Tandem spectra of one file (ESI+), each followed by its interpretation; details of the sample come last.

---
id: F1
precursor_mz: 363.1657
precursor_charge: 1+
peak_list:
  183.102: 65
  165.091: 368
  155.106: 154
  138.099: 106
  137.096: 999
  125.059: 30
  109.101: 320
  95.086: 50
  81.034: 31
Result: The ion is C16H27O9+. Retention time: 3.5 min.
Peak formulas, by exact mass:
  95.086 = C7H11+
  109.101 = C8H13+
  137.096 = C9H13O+
  155.106 = C9H15O2+
  165.091 = C10H13O2+

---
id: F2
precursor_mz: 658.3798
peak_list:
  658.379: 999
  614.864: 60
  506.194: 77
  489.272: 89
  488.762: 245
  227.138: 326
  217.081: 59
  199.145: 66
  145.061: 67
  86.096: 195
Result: Unknown. Retention time: 4.7 min.

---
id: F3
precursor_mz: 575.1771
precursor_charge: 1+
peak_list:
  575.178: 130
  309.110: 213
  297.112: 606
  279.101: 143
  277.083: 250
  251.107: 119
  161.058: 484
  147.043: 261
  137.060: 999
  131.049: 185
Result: The ion is C28H31O13+. Retention time: 3.5 min.
Peak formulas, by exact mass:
  131.049 = C9H7O+
  137.060 = C8H9O2+
  147.043 = C9H7O2+
  251.107 = C17H15O2+
  279.101 = C18H15O3+
  297.112 = C18H17O4+
  309.110 = C19H17O4+
  575.178 = C28H31O13+ (precursor)

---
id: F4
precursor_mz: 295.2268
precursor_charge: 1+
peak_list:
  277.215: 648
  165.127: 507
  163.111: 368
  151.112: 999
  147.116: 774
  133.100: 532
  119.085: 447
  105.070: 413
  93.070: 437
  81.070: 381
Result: The ion is C18H31O3+. Retention time: 5.2 min.
Peak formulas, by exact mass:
  81.070 = C6H9+
  93.070 = C7H9+
  105.070 = C8H9+
  119.085 = C9H11+
  133.100 = C10H13+
  147.116 = C11H15+
  151.112 = C10H15O+
  163.111 = C11H15O+
  165.127 = C11H17O+
  277.215 = C18H29O2+ (loss of H2O)

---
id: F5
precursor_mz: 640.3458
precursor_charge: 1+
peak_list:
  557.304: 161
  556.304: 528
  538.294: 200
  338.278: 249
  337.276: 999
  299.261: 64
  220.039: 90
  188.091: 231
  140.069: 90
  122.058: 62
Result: Ion C29H55NO12P+, likely [M+H]+ of C29H54NO12P; structure open. Likely class: Glycerophospholipids. Retention time: 6.6 min.
Ranked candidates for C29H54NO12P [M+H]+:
  CCCCCC=CCC=CCCCCCCCC(=O)OCC(O)COP(=O)(O)OCCNCC1(O)OCC(O)C(O)C1O: 0.44
  CCCCCC=CCC=CCCCCCCCC(=O)OC(CO)COP(=O)(O)OCCNCC1(O)OCC(O)C(O)C1O: 0.27
  Hexosyl LPE 18:2, CCCCCC=CCC=CCCCCCCCC(=O)OC(CO)COP(=O)(O)OCCNC1OC(CO)C(O)C(O)C1O: 0.06
  not listed: 0.23
Peak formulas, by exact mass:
  188.091 = C8H14NO4+
  337.276 = C24H35N+•
  538.294 = C28H45NO7P+
  556.304 = C28H47NO8P+ (loss of CH8O4)

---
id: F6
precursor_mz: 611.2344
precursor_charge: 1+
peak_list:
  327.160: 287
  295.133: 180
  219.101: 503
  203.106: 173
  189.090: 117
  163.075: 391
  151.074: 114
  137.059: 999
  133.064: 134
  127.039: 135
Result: Ion C29H39O14+, likely [M+H]+ of C29H38O14; structure open. Likely class: Lignan glycosides. Retention time: 3.9 min.
Ranked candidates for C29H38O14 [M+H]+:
  COc1cc(CC(CO)C(COC2OC(COC(=O)CC(=O)O)C(O)C(O)C2O)Cc2ccc(O)c(OC)c2)ccc1O (in silico): 0.18
  not listed: 0.82
Peak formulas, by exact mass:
  127.039 = C6H7O3+
  133.064 = C9H9O+
  137.059 = C8H9O2+
  151.074 = C9H11O2+
  163.075 = C10H11O2+
  189.090 = C12H13O2+
  203.106 = C13H15O2+
  219.101 = C13H15O3+
  295.133 = C19H19O3+

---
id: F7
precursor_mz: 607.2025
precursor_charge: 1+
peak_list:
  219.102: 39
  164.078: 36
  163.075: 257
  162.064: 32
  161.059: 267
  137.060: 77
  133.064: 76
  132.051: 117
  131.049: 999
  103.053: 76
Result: The ion is C29H35O14+. Retention time: 3.6 min.
Peak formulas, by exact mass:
  131.049 = C9H7O+
  133.064 = C9H9O+
  137.060 = C8H9O2+
  161.059 = C10H9O2+
  163.075 = C10H11O2+

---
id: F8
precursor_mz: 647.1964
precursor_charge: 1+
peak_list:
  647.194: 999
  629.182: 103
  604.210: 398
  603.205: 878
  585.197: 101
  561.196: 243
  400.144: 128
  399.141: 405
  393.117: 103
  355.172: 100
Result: Ion C29H36NaO15+, likely [M+Na]+ of C29H36O15; structure open. Retention time: 3.6 min.
Ranked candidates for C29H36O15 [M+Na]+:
  COc1cc(C=CCO)ccc1OC(CO)C(O)c1ccc(OC2OC(COC(=O)CC(=O)O)C(O)C(O)C2O)c(OC)c1 (in silico): 0.14
  not listed: 0.86
Peak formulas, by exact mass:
  355.172 = C16H28NaO7+
  393.117 = C19H21O9+
  399.141 = C20H24NaO7+
  603.205 = C28H36NaO13+ (loss of CO2)
  629.182 = C29H34NaO14+ (loss of H2O)
  647.194 = C29H36NaO15+ (precursor)

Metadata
Source given for the study: food metagenome
MS platform: maXis
Extract: ethanol
Method: C18 RP-UHPLC, positive mode, maXis Impact
Material: Carrot_juice
Study: GFOP - Food - Plate8 normalLQ
Keywords: Global FoodOmics, GFOP, food, beverage, liquid, metabolome
Repository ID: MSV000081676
